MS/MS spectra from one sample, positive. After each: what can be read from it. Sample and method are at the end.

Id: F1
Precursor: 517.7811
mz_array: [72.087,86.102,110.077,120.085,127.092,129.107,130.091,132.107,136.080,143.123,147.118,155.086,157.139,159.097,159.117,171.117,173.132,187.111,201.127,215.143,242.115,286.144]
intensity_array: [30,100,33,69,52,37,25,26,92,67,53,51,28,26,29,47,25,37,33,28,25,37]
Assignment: Unassigned. It comes off at 201 s.

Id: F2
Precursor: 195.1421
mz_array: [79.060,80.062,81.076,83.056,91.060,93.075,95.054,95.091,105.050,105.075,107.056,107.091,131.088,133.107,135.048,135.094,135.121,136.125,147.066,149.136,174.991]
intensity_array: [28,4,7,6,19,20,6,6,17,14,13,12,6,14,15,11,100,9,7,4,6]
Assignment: Not annotated. It comes off at 203 s.

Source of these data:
Source: Mus musculus
Instrument: impact
Preparation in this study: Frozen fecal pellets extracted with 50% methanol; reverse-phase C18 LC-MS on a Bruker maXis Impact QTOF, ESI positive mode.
Infection phase: post
Material: feces
Health: Chagas disease (infected)
Method: LC-MS C18 positive ESI, maXis Impact
Latitude and longitude as deposited: 32.84 N, 117.26 W
Treatment: Trypanosoma cruzi infection (CL+Luc)
Time: day 17 post-infection
Extract: 50% methanol
MassIVE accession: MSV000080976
